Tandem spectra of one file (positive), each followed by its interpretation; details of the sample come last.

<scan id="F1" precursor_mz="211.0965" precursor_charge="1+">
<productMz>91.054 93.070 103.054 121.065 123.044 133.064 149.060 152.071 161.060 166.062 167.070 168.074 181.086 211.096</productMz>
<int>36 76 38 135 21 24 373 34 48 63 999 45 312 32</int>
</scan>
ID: The ion is C11H15O4+. Observed at 29 s.
Fragment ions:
- 211.096 = C11H15O4+ precursor
- 181.086 = C10H13O3+ (CH2O lost)
- 167.070 = C9H11O3+ (C2H4O lost)
- 161.060 = C10H9O2+ (CH6O2 lost)
- 149.060 = C9H9O2+ (C2H6O2 lost)
- 121.065 = C8H9O+ (C3H6O3 lost)
- 93.070 = C7H9+

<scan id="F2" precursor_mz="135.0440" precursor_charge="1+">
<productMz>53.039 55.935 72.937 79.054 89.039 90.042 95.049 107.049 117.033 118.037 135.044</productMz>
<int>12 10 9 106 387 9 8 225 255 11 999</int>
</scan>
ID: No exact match. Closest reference: Phenylacetic acid, O=C(O)Cc1ccccc1 ([M+H]+ 137.0597), shifted by -2.0157 (-H2). So [M+H]+ of C8H6O2. Suggests two fewer hydrogens (one more ring or double bond). The scaffold is a hypothesis. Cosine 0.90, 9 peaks. Observed at 119 s.
Fragment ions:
- 135.044 = C8H7O2+ precursor
- 117.033 = C8H5O+ (H2O lost)
- 107.049 = C7H7O+ (CO lost)
- 89.039 = C7H5+ (CH2O2 lost)
- 79.054 = C6H7+ (C2O2 lost)

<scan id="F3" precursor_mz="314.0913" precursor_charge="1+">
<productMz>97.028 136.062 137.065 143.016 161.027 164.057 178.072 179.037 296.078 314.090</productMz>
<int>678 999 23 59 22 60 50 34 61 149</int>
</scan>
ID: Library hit: 5'-Deoxy-5'-(methylsulfinyl)adenosine; C11H15N5O4S; [M+H]+; CS(=O)CC1OC(n2cnc3c(N)ncnc32)C(O)C1O. Class: 5'-deoxyribonucleosides. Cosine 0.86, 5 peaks. Observed at 22 s.
Fragment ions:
- 314.090 = C11H16N5O4S+ precursor
- 178.072 = C7H8N5O+
- 164.057 = C6H6N5O+
- 143.016 = C6H7O2S+
- 136.062 = C5H6N5+ protonated adenine
- 97.028 = C5H5O2+

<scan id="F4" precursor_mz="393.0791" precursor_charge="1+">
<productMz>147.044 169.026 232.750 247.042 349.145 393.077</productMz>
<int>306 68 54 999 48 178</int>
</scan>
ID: Ion C16H18NaO10+, likely [M+Na]+ of C16H18O10; structure open. Observed at 117 s.
Fragment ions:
- 393.077 = C16H18NaO10+ precursor
- 247.042 = C7H12NaO8+
- 169.026 = C9H6NaO2+
- 147.044 = C9H7O2+

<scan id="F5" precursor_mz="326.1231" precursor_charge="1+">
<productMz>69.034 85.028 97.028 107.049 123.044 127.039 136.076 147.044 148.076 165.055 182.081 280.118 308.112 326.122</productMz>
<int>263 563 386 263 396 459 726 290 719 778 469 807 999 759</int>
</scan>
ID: The ion is C15H20NO7+. Class: Carboxylic acids and derivatives. Observed at 22 s.
Fragment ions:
- 326.122 = C15H20NO7+ precursor
- 308.112 = C15H18NO6+ (H2O lost)
- 280.118 = C14H18NO5+ (CH2O2 lost)
- 182.081 = C9H12NO3+
- 165.055 = C9H9O3+
- 148.076 = C9H10NO+
- 147.044 = C9H7O2+
- 136.076 = C8H10NO+
- 127.039 = C6H7O3+
- 123.044 = C7H7O2+
- 107.049 = C7H7O+
- 97.028 = C5H5O2+
- 85.028 = C4H5O2+
- 69.034 = C4H5O+

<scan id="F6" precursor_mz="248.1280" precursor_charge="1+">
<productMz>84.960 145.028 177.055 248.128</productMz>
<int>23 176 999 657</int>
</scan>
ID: The ion is C14H18NO3+. Class: Cinnamic acids and derivatives. Observed at 111 s.
Fragment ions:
- 248.128 = C14H18NO3+ precursor
- 177.055 = C10H9O3+ (C4H9N lost)
- 145.028 = C9H5O2+

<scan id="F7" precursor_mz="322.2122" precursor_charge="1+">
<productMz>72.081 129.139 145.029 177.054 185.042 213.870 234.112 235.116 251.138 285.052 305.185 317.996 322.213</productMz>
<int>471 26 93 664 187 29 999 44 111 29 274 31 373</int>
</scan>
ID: Ion C17H28N3O3+, likely [M+H]+ of C17H27N3O3; structure open. Observed at 41 s.
Chance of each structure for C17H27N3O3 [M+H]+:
- 18% COc1cc(C=CC(=O)NCCCNCCCCN)ccc1O (in silico)
- 16% COc1cc(C=CC(=O)NCCCCNCCCN)ccc1O
- 66% something else
Fragment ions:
- 322.213 = C17H28N3O3+ precursor
- 305.185 = C17H25N2O3+ (NH3 lost)
- 234.112 = C13H16NO3+ (C4H12N2 lost)
- 177.054 = C10H9O3+
- 145.029 = C9H5O2+
- 72.081 = C4H10N+

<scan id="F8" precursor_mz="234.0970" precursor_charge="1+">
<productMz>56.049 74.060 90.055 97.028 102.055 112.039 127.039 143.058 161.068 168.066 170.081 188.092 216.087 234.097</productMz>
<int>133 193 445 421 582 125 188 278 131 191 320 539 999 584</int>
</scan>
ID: The ion is C9H16NO6+. Class: Carboxylic acids and derivatives. Observed at 20 s.
Fragment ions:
- 234.097 = C9H16NO6+ precursor
- 216.087 = C9H14NO5+ (H2O lost)
- 188.092 = C8H14NO4+ (CH2O2 lost)
- 170.081 = C8H12NO3+ (CH2O2 + H2O lost)
- 168.066 = C8H10NO3+ (CH6O3 lost)
- 127.039 = C6H7O3+
- 112.039 = C5H6NO2+
- 102.055 = C4H8NO2+
- 97.028 = C5H5O2+
- 90.055 = C3H8NO2+
- 74.060 = C3H8NO+
- 56.049 = C3H6N+

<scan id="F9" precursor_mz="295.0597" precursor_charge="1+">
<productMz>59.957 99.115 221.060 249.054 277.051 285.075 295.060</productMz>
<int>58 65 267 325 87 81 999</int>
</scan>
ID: The ion is C17H11O5+. Observed at 101 s.
Chance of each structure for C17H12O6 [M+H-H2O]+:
- 6% O=C(O)C=Cc1cc(O)c2c(c1)C=Cc1cc(O)c(O)cc1O2
- 5% O=C(O)c1cc(-c2ccc(O)c(O)c2)c2cc(O)c(O)cc2c1
- 89% something else
Fragment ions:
- 295.060 = C17H11O5+ precursor
- 249.054 = C16H9O3+ (CH2O2 lost)
- 221.060 = C15H9O2+ (C2H2O3 lost)

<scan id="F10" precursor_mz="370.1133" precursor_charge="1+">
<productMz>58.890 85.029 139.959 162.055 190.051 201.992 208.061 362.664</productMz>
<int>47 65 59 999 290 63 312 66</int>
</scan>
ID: Ion C16H20NO9+, likely [M+H]+ of C16H19NO9; structure open. Observed at 71 s.
Chance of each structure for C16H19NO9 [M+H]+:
- 14% 7-hydroxy-2-oxindole-3-acetic acid beta-glucoside, O=C(O)CC1C(=O)Nc2c(OC3OC(CO)C(O)C(O)C3O)cccc21
- 86% something else
Fragment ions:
- 208.061 = C10H10NO4+
- 190.051 = C10H8NO3+
- 162.055 = C9H8NO2+
- 85.029 = C4H5O2+

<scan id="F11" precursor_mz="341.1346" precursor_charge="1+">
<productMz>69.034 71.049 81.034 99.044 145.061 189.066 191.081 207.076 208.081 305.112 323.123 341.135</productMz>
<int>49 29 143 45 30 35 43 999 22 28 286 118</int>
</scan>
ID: Ion C15H21N2O7+, likely [M+H]+ of C15H20N2O7; structure open. Observed at 46 s.
Fragment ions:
- 341.135 = C15H21N2O7+ precursor
- 323.123 = C15H19N2O6+ (H2O lost)
- 207.076 = C10H11N2O3+
- 191.081 = C10H11N2O2+
- 99.044 = C5H7O2+
- 81.034 = C5H5O+
- 69.034 = C4H5O+

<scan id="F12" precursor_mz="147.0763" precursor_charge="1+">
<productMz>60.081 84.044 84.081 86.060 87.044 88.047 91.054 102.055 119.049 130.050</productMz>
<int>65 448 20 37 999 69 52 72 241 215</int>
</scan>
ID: The ion is C5H11N2O3+. Class: Carboxylic acids and derivatives. Observed at 20 s.
Fragment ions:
- 130.050 = C5H8NO3+ (NH3 lost)
- 102.055 = C4H8NO2+ (CH3NO lost)
- 87.044 = C4H7O2+ (CH4N2O lost)
- 84.044 = C4H6NO+ (CH5NO2 lost)
- 60.081 = C3H10N+ (C2HNO3 lost)

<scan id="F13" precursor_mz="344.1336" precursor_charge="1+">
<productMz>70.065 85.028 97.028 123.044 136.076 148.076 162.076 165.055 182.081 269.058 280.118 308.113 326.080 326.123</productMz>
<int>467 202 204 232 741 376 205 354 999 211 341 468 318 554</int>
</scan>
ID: The ion is C15H22NO8+. Class: Carboxylic acids and derivatives. Observed at 24 s.
Fragment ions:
- 326.123 = C15H20NO7+ (H2O lost)
- 308.113 = C15H18NO6+ (2 H2O lost)
- 280.118 = C14H18NO5+ (CH2O2 + H2O lost)
- 182.081 = C9H12NO3+
- 165.055 = C9H9O3+
- 162.076 = C6H12NO4+
- 148.076 = C9H10NO+
- 136.076 = C8H10NO+
- 123.044 = C7H7O2+
- 97.028 = C5H5O2+
- 85.028 = C4H5O2+
- 70.065 = C4H8N+

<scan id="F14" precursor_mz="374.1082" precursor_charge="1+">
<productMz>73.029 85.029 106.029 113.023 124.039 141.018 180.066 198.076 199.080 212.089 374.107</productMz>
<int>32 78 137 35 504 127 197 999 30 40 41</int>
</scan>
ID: The ion is C15H20NO10+. Class: Organooxygen compounds. Observed at 29 s.
Fragment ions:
- 374.107 = C15H20NO10+ precursor
- 198.076 = C9H12NO4+
- 180.066 = C9H10NO3+
- 141.018 = C6H5O4+
- 124.039 = C6H6NO2+
- 106.029 = C6H4NO+
- 85.029 = C4H5O2+

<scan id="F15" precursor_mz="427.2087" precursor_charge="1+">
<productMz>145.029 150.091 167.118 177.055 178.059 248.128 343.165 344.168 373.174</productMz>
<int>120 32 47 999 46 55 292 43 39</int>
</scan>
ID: Ion C20H31N2O8+, likely [M+H]+ of C20H30N2O8; structure open. Class: Cinnamic acids and derivatives. Observed at 107 s.
Chance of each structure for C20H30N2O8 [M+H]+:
- 21% COc1cc(C=CC(=O)NCCCCNCC(=O)C(O)C(O)C(O)CO)ccc1O (in silico)
- 79% something else
Fragment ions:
- 343.165 = C19H23N2O4+ (CH8O4 lost)
- 248.128 = C14H18NO3+
- 177.055 = C10H9O3+
- 167.118 = C9H15N2O+
- 145.029 = C9H5O2+

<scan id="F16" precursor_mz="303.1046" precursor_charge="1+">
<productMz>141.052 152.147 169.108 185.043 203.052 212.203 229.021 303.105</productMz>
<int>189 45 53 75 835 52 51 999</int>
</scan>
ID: Ion C11H20NaO8+, likely [M+Na]+ of C11H20O8; structure open. Observed at 34 s.
Fragment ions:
- 303.105 = C11H20NaO8+ precursor
- 203.052 = C6H12NaO6+
- 185.043 = C6H10NaO5+
- 141.052 = C5H10NaO3+

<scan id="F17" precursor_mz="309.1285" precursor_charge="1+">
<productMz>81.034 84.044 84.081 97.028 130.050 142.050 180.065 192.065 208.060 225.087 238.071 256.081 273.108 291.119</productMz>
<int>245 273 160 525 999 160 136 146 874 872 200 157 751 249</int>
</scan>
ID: Ion C11H21N2O8+, likely [M+H]+ of C11H20N2O8; structure open. Class: Carboxylic acids and derivatives. Observed at 20 s.
Chance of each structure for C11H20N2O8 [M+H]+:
- 45% NC(=O)CCC(NCC(=O)C(O)C(O)C(O)CO)C(=O)O
- 3% NC(=O)CCC(NC(C=O)C(O)C(O)C(O)CO)C(=O)O (in silico)
- 52% something else
Fragment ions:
- 291.119 = C11H19N2O7+ (H2O lost)
- 273.108 = C11H17N2O6+ (2 H2O lost)
- 256.081 = C11H14NO6+ (2 H2O + NH3 lost)
- 238.071 = C11H12NO5+ (H9NO3 lost)
- 225.087 = C10H13N2O4+ (CH8O4 lost)
- 208.060 = C10H10NO4+
- 192.065 = C10H10NO3+
- 180.065 = C9H10NO3+
- 142.050 = C6H8NO3+
- 130.050 = C5H8NO3+
- 97.028 = C5H5O2+
- 84.081 = C5H10N+
- 84.044 = C4H6NO+
- 81.034 = C5H5O+

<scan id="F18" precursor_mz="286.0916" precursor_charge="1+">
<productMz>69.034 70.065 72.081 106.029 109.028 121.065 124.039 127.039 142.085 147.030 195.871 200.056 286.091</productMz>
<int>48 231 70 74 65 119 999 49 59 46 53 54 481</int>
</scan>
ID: The ion is C12H16NO7+. Observed at 28 s.
Fragment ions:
- 286.091 = C12H16NO7+ precursor
- 200.056 = C8H10NO5+ (C4H6O2 lost)
- 142.085 = C7H12NO2+
- 127.039 = C6H7O3+
- 124.039 = C6H6NO2+
- 121.065 = C8H9O+
- 109.028 = C6H5O2+
- 106.029 = C6H4NO+
- 72.081 = C4H10N+
- 70.065 = C4H8N+
- 69.034 = C4H5O+

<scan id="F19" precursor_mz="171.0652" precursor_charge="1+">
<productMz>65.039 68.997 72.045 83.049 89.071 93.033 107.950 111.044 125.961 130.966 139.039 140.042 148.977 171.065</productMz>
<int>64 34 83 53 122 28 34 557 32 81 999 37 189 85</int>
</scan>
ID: Ion C8H11O4+, likely [M+H]+ of C8H10O4; structure open. Observed at 35 s.
Fragment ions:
- 171.065 = C8H11O4+ precursor
- 139.039 = C7H7O3+ (CH4O lost)
- 111.044 = C6H7O2+ (C2H4O2 lost)
- 83.049 = C5H7O+ (C3H4O3 lost)
- 65.039 = C5H5+

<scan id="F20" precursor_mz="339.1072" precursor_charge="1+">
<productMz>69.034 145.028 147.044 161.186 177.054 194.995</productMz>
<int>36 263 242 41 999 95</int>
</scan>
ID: The ion is C16H19O8+. Observed at 116 s.
Fragment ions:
- 177.054 = C10H9O3+
- 147.044 = C9H7O2+
- 145.028 = C9H5O2+

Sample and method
Source given for the study: C57BL/6N
Mass spectrometer: Q Exactive
Study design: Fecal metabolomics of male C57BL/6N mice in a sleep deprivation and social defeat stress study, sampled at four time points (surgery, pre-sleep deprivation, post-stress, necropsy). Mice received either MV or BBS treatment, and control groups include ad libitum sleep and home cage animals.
Sample metadata: material: rodent bedding; latitude and longitude as deposited: 42.06 N, 87.67 W; time: necropsy; method: C18 reverse phase, positive mode, Q Exactive; extract: methanol-water (1:1)
Study: ONR Primary - Stool
